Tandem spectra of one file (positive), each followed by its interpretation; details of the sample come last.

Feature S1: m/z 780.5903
strong (>30%): 86.0967 [C5H12N+] 184.0733 [C5H15NO4P+]
medium (5-30%): 60.0802 [C3H10N+] 124.9990 [C2H6O4P+]
weak (<5%): 185.0776
Annotation: Ion formula C45H83NO7P+; adduct and structure open. Observed at 446 s.

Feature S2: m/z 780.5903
strong (>30%): 86.0964 [C5H12N+] 184.0734 [C5H15NO4P+]
medium (5-30%): 60.0811 [C3H10N+] 124.9994 [C2H6O4P+] 185.0764
weak (<5%): 98.9824 104.1057 [C5H14NO+]
Annotation: Ion formula C45H83NO7P+; adduct and structure open. Likely class: Glycerophospholipids. Observed at 447 s.

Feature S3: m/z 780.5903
strong (>30%): 184.0733 [C5H15NO4P+] 780.5905 [precursor]
medium (5-30%): 185.0759
weak (<5%): 86.0956
Annotation: Ion formula C45H83NO7P+; adduct and structure open. Likely class: Glycerophospholipids. Observed at 450 s.

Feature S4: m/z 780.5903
strong (>30%): 184.0734 [C5H15NO4P+] 780.5891 [precursor]
medium (5-30%): 185.0759
Annotation: Ion formula C45H83NO7P+; adduct and structure open. Likely class: Glycerophospholipids. Observed at 454 s.

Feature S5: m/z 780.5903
strong (>30%): 184.0731 [C5H15NO4P+] 780.5908 [precursor]
weak (<5%): 185.0756
Annotation: Ion formula C45H83NO7P+; adduct and structure open. Likely class: Glycerophospholipids. Observed at 458 s.

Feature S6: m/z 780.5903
strong (>30%): 184.0731 [C5H15NO4P+] 780.5904 [precursor]
medium (5-30%): 185.0771 196.0740 [C13H10NO+]
weak (<5%): 86.0968 186.0774
Annotation: Ion formula C45H83NO7P+; adduct and structure open. Observed at 461 s.

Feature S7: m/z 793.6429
strong (>30%): 184.0735 [C5H15NO4P+]
medium (5-30%): 793.6438 [precursor]
weak (<5%): 185.0765
Annotation: Likely formula C43H86NO8P ([M+NH4]+, ion C43H90N2O8P+). Likely class: Glycerophospholipids. Observed at 462 s.

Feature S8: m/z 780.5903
strong (>30%): 184.0735 [C5H15NO4P+] 780.5898 [precursor]
medium (5-30%): 185.0750
Annotation: Ion formula C45H83NO7P+; adduct and structure open. Observed at 463 s.

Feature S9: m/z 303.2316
strong (>30%): 55.0550 [C4H7+] 67.0536 [C5H7+] 69.0694 [C5H9+] 79.0540 [C6H7+] 91.0539 [C7H7+] 95.0850 [C7H11+] 153.0692 [C12H9+ (loss of C8H22O2)] 161.1353
medium (5-30%): 92.0582 121.0647 [C8H9O+ (loss of C12H22O)]
Annotation: Ion formula C20H31O2+; adduct and structure open. Observed at 464 s.

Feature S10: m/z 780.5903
strong (>30%): 184.0735 [C5H15NO4P+] 780.5910 [precursor]
medium (5-30%): 185.0764
weak (<5%): 196.0730
Annotation: Ion formula C45H83NO7P+; adduct and structure open. Observed at 465 s.

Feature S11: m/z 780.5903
strong (>30%): 86.0963 [C5H12N+] 184.0736 [C5H15NO4P+]
medium (5-30%): 60.0810 [C3H10N+] 124.9994 [C2H6O4P+] 185.0770
weak (<5%): 98.0960 [C6H12N+] 104.1064
Annotation: Ion formula C45H83NO7P+; adduct and structure open. Observed at 465 s.

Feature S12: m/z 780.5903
strong (>30%): 184.0735 [C5H15NO4P+]
medium (5-30%): 185.0759 780.5891 [precursor]
weak (<5%): 86.0963 [C5H12N+]
Annotation: Ion formula C45H83NO7P+; adduct and structure open. Observed at 471 s.

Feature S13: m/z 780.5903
strong (>30%): 184.0733 [C5H15NO4P+]
medium (5-30%): 60.0807 [C3H10N+] 86.0964 [C5H12N+] 125.0001 [C2H6O4P+] 185.0778
weak (<5%): 168.0766
Annotation: Ion formula C45H83NO7P+; adduct and structure open. Observed at 471 s.

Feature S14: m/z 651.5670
strong (>30%): 70.0654 [C4H8N+] 115.0861 [C5H11N2O+]
medium (5-30%): 83.0849 [C6H11+] 85.0282 [C4H5O2+] 116.0703 [C5H10NO2+] 116.0882 121.1004 [C9H13+] 133.0970 [C5H13N2O2+] 351.3001 [C21H39N2O2+] 352.2850 [C21H38NO3+]
Annotation: Likely formula C39H74N2O5 ([M+H]+, ion C39H75N2O5+). Observed at 480 s.
Candidates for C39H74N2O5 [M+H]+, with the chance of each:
  CCCCCCCCC=CCCCCCCCC(=O)OC(CCCCCCCCCCCCC)CC(=O)NC(CCCN)C(=O)O (in silico), p=12%
  CCCCCCCCC=CCCCCCCCC(=O)OC(CCCCCCCC)CCCCCCC(=O)NC(CCCN)C(=O)O, p=8%
  CCCCCCC=CCCCCCCCC(=O)OC(CCCCCCCCC)CCCCCCCC(=O)NC(CCCN)C(=O)O, p=5%
  other, p=75%

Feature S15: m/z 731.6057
strong (>30%): 184.0737 [C5H15NO4P+]
medium (5-30%): 731.6070 [precursor]
weak (<5%): 185.0761
Annotation: SM 36:1;O2, C41H83N2O6P, [M+H]+; sphingomyelin by its class-specific fragments. Observed at 484 s.

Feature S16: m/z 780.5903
strong (>30%): 86.0968 [C5H12N+] 184.0735 [C5H15NO4P+]
medium (5-30%): 60.0806 [C3H10N+] 71.0728 125.0000 [C2H6O4P+]
weak (<5%): 185.0772
Annotation: Ion formula C45H83NO7P+; adduct and structure open. Observed at 492 s.

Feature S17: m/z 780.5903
strong (>30%): 184.0728 [C5H15NO4P+]
medium (5-30%): 780.5895 [precursor]
Annotation: Ion formula C45H83NO7P+; adduct and structure open. Likely class: Glycerophospholipids. Observed at 493 s.

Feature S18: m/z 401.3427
strong (>30%): 55.0527 69.0708 81.0695 [C6H9+] 95.0851 [C7H11+] 109.1009 [C8H13+] 133.1006 [C10H13+] 159.1150
medium (5-30%): 57.0694 [C4H9+] 124.1169 238.1672
Annotation: Ion formula C27H45O2+; adduct and structure open. Observed at 496 s.
Candidates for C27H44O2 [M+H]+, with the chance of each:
  alfacalcidol, C=C1C(=CC=C2CCCC3(C)C2CCC3C(C)CCCC(C)C)CC(O)CC1O, p=24%
  25-epoxycholesterol, CC(CCC1OC1(C)C)C1CCC2C3CC=C4CC(O)CCC4(C)C3CCC12C, p=13%
  7-Oxocholesterol, CC(C)CCCC(C)C1CCC2C3C(=O)C=C4CC(O)CCC4(C)C3CCC12C, p=13%
  CC(C)CCCC(C)C1CCC2=C3C(=O)CC4CC(O)CCC4(C)C3CCC21C, p=5%
  other, p=45%

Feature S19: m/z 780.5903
strong (>30%): 184.0733 [C5H15NO4P+]
medium (5-30%): 185.0764 780.5903 [precursor]
Annotation: Ion formula C45H83NO7P+; adduct and structure open. Observed at 512 s.

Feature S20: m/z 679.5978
strong (>30%): 70.0652 [C4H8N+] 115.0866 [C5H11N2O+]
medium (5-30%): 81.0693 [C6H9+] 83.0859 [C6H11+] 85.0274 [C4H5O2+] 116.0695 [C5H10NO2+] 116.0904 379.3310 [C23H43N2O2+] 380.3174 397.3401 [C23H45N2O3+]
Annotation: Likely formula C41H78N2O5 ([M+H]+, ion C41H79N2O5+). Observed at 516 s.
Candidates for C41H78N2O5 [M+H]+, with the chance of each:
  CCCCCCCCC=CCCCCCCCC(=O)OC(CCCCCCCCCCCCCCC)CC(=O)NC(CCCN)C(=O)O (in silico), p=13%
  CCCCCCCCC=CCCCCCCCC(=O)OC(CCCCCCCCC)CCCCCCCC(=O)NC(CCCN)C(=O)O, p=6%
  CCCCCCCCC=CCCCCCCCC(=O)OC(CCCCCC)CCCCCCCCCCC(=O)NC(CCCN)C(=O)O (in silico), p=3%
  other, p=78%

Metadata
Species: Tunicata
Mass spectrometer: 6545 Q-TOF LC/MS
Preparation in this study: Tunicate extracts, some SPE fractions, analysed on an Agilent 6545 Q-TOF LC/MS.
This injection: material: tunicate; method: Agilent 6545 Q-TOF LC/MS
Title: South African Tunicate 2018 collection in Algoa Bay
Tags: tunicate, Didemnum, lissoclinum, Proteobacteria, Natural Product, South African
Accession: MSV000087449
